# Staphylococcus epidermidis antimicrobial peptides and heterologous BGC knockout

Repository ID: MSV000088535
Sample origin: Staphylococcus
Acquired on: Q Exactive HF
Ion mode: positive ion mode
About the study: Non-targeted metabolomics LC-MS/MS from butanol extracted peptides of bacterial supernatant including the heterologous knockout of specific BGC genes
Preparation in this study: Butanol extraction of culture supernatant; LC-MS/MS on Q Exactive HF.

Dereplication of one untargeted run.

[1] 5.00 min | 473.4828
+++, >25% at m/z 254.284 [C17H36N+], 226.253 [C15H32N+].
++, 5-25% at m/z 473.483 [precursor].
+, <5% at m/z 58.066.
-> Level 4: C32H60N2 | [M+H]+.

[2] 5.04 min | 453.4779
+++, >25% at m/z 453.478 [precursor], 268.263 [C17H34NO+], 240.232 [C15H30NO+].
++, 5-25% at m/z 436.451, 57.071 [C4H9+].
+, <5% at m/z 254.284 [C17H36N+], 226.253, 183.174 [C12H23O+], 109.101, 95.086 [C7H11+], 71.086.
-> Ion C29H61N2O+, likely [M+H]+ of C29H60N2O; structure open. Estimated probability 0.81.

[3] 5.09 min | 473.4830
+++, >25% at m/z 254.284 [C17H36N+], 226.253 [C15H32N+].
++, 5-25% at m/z 473.484 [precursor].
+, <5% at m/z 58.066.
-> Formula only (level 4): ion C32H61N2+; adduct uncertain.

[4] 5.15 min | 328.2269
+++, >25% at m/z 328.227 [precursor], 179.167, 164.143 [C11H18N+], 163.148 [C12H19+], 150.128 [C10H16N+], 136.112 [C9H14N+], 121.101 [C9H13+], 107.086 [C8H11+], 93.070 [C7H9+].
++, 5-25% at m/z 282.221, 137.120, 135.117 [C10H15+], 120.081 [C8H10N+], 105.070 [C8H9+].
-> Ion C21H30NO2+, likely [M+H]+ of C21H29NO2; structure open. Estimated probability 0.88.

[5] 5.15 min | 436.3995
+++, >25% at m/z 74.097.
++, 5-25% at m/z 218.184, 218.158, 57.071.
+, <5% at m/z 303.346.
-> No confident match or formula.

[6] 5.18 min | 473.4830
+++, >25% at m/z 254.284 [C17H36N+], 226.253 [C15H32N+].
++, 5-25% at m/z 473.482 [precursor].
+, <5% at m/z 58.066.
-> The ion is best explained as C32H61N2+.

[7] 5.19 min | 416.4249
+++, >25% at m/z 416.425 [precursor].
++, 5-25% at m/z 248.237 [C17H30N+], 220.206 [C15H26N+].
+, <5% at m/z 303.315, 120.055, 104.111, 104.102, 71.086 [C5H11+], 69.070 [C5H9+], 57.070 [C4H9+].
-> Ion formula C29H54N+; adduct and structure open. Estimated probability 1.00.

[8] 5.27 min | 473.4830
+++, >25% at m/z 254.284 [C17H36N+], 226.253 [C15H32N+].
++, 5-25% at m/z 473.485 [precursor].
+, <5% at m/z 58.066.
-> Precursor ion composition C32H61N2+; no structure assigned.

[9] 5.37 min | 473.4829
+++, >25% at m/z 473.486 [precursor], 254.284 [C17H36N+], 226.253 [C15H32N+].
-> Precursor ion composition C32H61N2+; no structure assigned.

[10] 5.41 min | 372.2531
+++, >25% at m/z 372.253 [precursor], 340.227 [C22H30NO2+ (CH4O lost)], 131.049 [C9H7O+], 87.081 [C5H11O+].
++, 5-25% at m/z 298.180 [C19H24NO2+ (C4H10O lost)], 286.180 [C18H24NO2+ (C5H10O lost)], 286.144 [C17H20NO3+ (C6H14 lost)], 192.175 [C13H22N+], 180.138 [C11H18NO+], 149.060 [C9H9O2+], 107.049 [C7H7O+], 103.055 [C8H7+], 57.071 [C4H9+], 55.055 [C4H7+].
-> Ion C23H34NO3+, likely [M+H]+ of C23H33NO3; structure open. Estimated probability 0.87.

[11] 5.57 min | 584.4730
+++, >25% at m/z 133.086 [C6H13O3+], 89.060 [C4H9O2+], 71.086 [C5H11+], 57.071 [C4H9+].
++, 5-25% at m/z 303.338, 177.112 [C8H17O4+], 99.118 [C7H15+], 87.045 [C4H7O2+], 85.102 [C6H13+], 74.097, 73.065 [C4H9O+].
+, <5% at m/z 392.202, 91.076 [C4H11O2+], 69.070 [C5H9+].
-> Ion formula C30H66NO9+; adduct and structure open. Estimated probability 1.00.

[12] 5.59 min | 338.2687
+++, >25% at m/z 338.269 [precursor], 306.243 [C19H32NO2+ (CH4O lost)], 87.081 [C5H11O+].
++, 5-25% at m/z 264.196 [C16H26NO2+ (C4H10O lost)], 252.159 [C14H22NO3+ (C6H14 lost)], 207.174 [C14H23O+], 194.154 [C12H20NO+], 192.175 [C13H22N+], 180.138 [C11H18NO+], 129.128 [C8H17O+], 73.065 [C4H9O+], 69.070 [C5H9+], 57.071 [C4H9+], 55.055 [C4H7+].
-> Ion formula C20H36NO3+; adduct and structure open. Estimated probability 1.00.

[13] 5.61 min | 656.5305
+++, >25% at m/z 89.060, 85.102 [C6H13+], 74.097, 71.086 [C5H11+], 59.050 [C3H7O+], 57.071 [C4H9+].
++, 5-25% at m/z 303.330, 133.086, 117.092 [C6H13O2+], 99.117 [C7H15+], 87.045 [C4H7O2+], 73.066 [C4H9O+], 73.029 [C3H5O2+], 69.071 [C5H9+].
-> Ion formula C34H74NO10+; adduct and structure open. Estimated probability 0.99.

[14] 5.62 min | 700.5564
+++, >25% at m/z 89.060 [C4H9O2+], 85.102 [C6H13+], 74.097, 73.029 [C3H5O2+], 71.086 [C5H11+], 57.070 [C4H9+].
++, 5-25% at m/z 303.339, 254.728, 219.154, 133.086 [C6H13O3+], 117.091 [C6H13O2+], 87.045 [C4H7O2+], 73.065 [C4H9O+], 59.050 [C3H7O+].
-> Ion formula C36H78NO11+; adduct and structure open. Estimated probability 0.94.

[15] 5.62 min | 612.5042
+++, >25% at m/z 89.060, 85.102 [C6H13+], 74.097, 71.086 [C5H11+], 57.071 [C4H9+].
++, 5-25% at m/z 229.217 [C14H29O2+], 217.746, 131.107 [C7H15O2+], 117.091 [C6H13O2+], 87.044 [C4H7O2+], 83.086 [C6H11+], 73.065 [C4H9O+], 73.029 [C3H5O2+], 59.050 [C3H7O+].
-> Ion formula C32H70NO9+; adduct and structure open. Estimated probability 0.99.

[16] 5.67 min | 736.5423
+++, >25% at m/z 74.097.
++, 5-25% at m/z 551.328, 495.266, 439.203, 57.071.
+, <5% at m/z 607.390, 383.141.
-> No confident match or formula.

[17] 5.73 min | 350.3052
+++, >25% at m/z 350.305 [precursor].
++, 5-25% at m/z 320.257, 292.227 [C18H30NO2+ (C4H10 lost)], 278.211 [C17H28NO2+ (C5H12 lost)], 264.196 [C16H26NO2+ (C6H14 lost)], 252.196 [C15H26NO2+ (C7H14 lost)], 250.180 [C15H24NO2+], 219.211 [C16H27+], 206.190 [C14H24N+], 192.175 [C13H22N+], 178.159 [C12H20N+], 69.070 [C5H9+].
+, <5% at m/z 240.196 [C14H26NO2+], 121.101 [C9H13+].
-> Ion C22H40NO2+, likely [M+H]+ of C22H39NO2; structure open. Estimated probability 0.84.

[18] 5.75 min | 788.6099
+++, >25% at m/z 133.086 [C6H13O3+], 89.060 [C4H9O2+], 74.097, 71.086 [C5H11+], 57.070 [C4H9+].
++, 5-25% at m/z 177.112, 117.091 [C6H13O2+], 97.101 [C7H13+], 87.045 [C4H7O2+], 85.102 [C6H13+], 73.065 [C4H9O+], 59.050 [C3H7O+].
+, <5% at m/z 303.347, 303.309.
-> Ion formula C40H86NO13+; adduct and structure open. Likely class: Organooxygen compounds. Estimated probability 0.99.

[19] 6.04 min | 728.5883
+++, >25% at m/z 133.086, 89.060, 71.086 [C5H11+], 57.071 [C4H9+].
++, 5-25% at m/z 303.333, 177.112, 117.091 [C6H13O2+], 87.044 [C4H7O2+], 85.102 [C6H13+], 83.086 [C6H11+], 74.097, 73.065 [C4H9O+].
+, <5% at m/z 97.102 [C7H13+], 69.071 [C5H9+].
-> Ion formula C38H82NO11+; adduct and structure open. Estimated probability 0.94.

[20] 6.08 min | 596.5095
+++, >25% at m/z 133.086, 89.060, 71.086 [C5H11+], 57.071 [C4H9+].
++, 5-25% at m/z 303.321, 177.112, 97.102 [C7H13+], 85.102 [C6H13+], 83.086 [C6H11+], 74.097, 73.065 [C4H9O+].
+, <5% at m/z 87.044, 69.070.
-> Ion C32H70NO8+, likely [M+NH4]+ of C32H66O8; structure open. Estimated probability 0.97.
Structure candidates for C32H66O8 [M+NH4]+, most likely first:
CCCCCCCCCCCCCCCCCCOCCOCCOCCOCCOCCOCCOCCO 0.51
something else 0.49

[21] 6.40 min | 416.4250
+++, >25% at m/z 416.425 [precursor].
++, 5-25% at m/z 248.238 [C17H30N+], 220.206 [C15H26N+].
+, <5% at m/z 323.992, 303.331, 168.016, 136.074, 68.056.
-> Ion formula C29H54N+; adduct and structure open. Likely class: Pyridines and derivatives. Estimated probability 0.95.
Structure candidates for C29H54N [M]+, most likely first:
3,4-dipentyl-1-tetradecylpyridin-1-ium, CCCCCCCCCCCCCC[n+]1ccc(CCCCC)c(CCCCC)c1 0.12
3-decyl-1-tetradecylpyridin-1-ium, CCCCCCCCCCCCCC[n+]1cccc(CCCCCCCCCC)c1 0.05
1-dodecyl-3,4-dihexylpyridin-1-ium, CCCCCCCCCCCC[n+]1ccc(CCCCCC)c(CCCCCC)c1 0.04
4-decyl-1-tetradecylpyridin-1-ium, CCCCCCCCCCCCCC[n+]1ccc(CCCCCCCCCC)cc1 0.03
something else 0.76

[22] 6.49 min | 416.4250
+++, >25% at m/z 416.425 [precursor].
++, 5-25% at m/z 248.238 [C17H30N+], 220.206 [C15H26N+], 219.138.
+, <5% at m/z 57.070 [C4H9+], 55.949.
-> Ion formula C29H54N+; adduct and structure open. Likely class: Pyridines and derivatives. Estimated probability 0.99.
Structure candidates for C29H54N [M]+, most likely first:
3,4-dipentyl-1-tetradecylpyridin-1-ium, CCCCCCCCCCCCCC[n+]1ccc(CCCCC)c(CCCCC)c1 0.25
1-dodecyl-3,4-dihexylpyridin-1-ium, CCCCCCCCCCCC[n+]1ccc(CCCCCC)c(CCCCCC)c1 0.10
3-decyl-1-tetradecylpyridin-1-ium, CCCCCCCCCCCCCC[n+]1cccc(CCCCCCCCCC)c1 0.09
4-decyl-1-tetradecylpyridin-1-ium, CCCCCCCCCCCCCC[n+]1ccc(CCCCCCCCCC)cc1 0.08
something else 0.48

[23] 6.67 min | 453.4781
+++, >25% at m/z 453.476 [precursor], 268.263 [C17H34NO+], 240.232 [C15H30NO+].
++, 5-25% at m/z 436.450.
+, <5% at m/z 254.285 [C17H36N+], 183.174 [C12H23O+], 95.086 [C7H11+], 71.086 [C5H11+], 57.070 [C4H9+].
-> Ion C29H61N2O+, likely [M+H]+ of C29H60N2O; structure open. Estimated probability 0.81.

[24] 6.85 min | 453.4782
+++, >25% at m/z 453.476 [precursor], 268.263 [C17H34NO+], 240.232 [C15H30NO+].
++, 5-25% at m/z 436.452 [C29H58NO+ (NH3 lost)].
+, <5% at m/z 254.284, 183.175 [C12H23O+], 95.086 [C7H11+], 71.086, 57.071 [C4H9+].
-> Ion C29H61N2O+, likely [M+H]+ of C29H60N2O; structure open. Estimated probability 0.81.

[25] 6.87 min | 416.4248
+++, >25% at m/z 416.425 [precursor].
++, 5-25% at m/z 248.237 [C17H30N+], 220.206 [C15H26N+].
+, <5% at m/z 329.957, 220.182, 104.103, 71.086 [C5H11+], 57.070 [C4H9+].
-> Ion formula C29H54N+; adduct and structure open. Estimated probability 1.00.

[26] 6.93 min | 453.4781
+++, >25% at m/z 453.476 [precursor], 268.263 [C17H34NO+], 240.232 [C15H30NO+].
++, 5-25% at m/z 436.451 [C29H58NO+ (NH3 lost)], 57.071 [C4H9+].
+, <5% at m/z 254.284 [C17H36N+], 183.174 [C12H23O+], 95.086 [C7H11+], 71.086 [C5H11+].
-> Ion C29H61N2O+, likely [M+H]+ of C29H60N2O; structure open. Estimated probability 0.81.

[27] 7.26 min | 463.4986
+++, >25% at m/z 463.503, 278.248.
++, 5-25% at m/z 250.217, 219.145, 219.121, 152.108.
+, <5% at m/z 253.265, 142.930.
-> Unassigned.

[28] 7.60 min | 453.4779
+++, >25% at m/z 453.476 [precursor], 268.263 [C17H34NO+], 240.232 [C15H30NO+].
+, <5% at m/z 436.451 [C29H58NO+ (NH3 lost)], 254.284, 226.253, 217.920, 183.174 [C12H23O+], 95.086, 85.102, 71.086, 58.066, 57.070 [C4H9+].
-> Ion C29H61N2O+, likely [M+H]+ of C29H60N2O; structure open. Likely class: Fatty Acyls. Estimated probability 0.81.
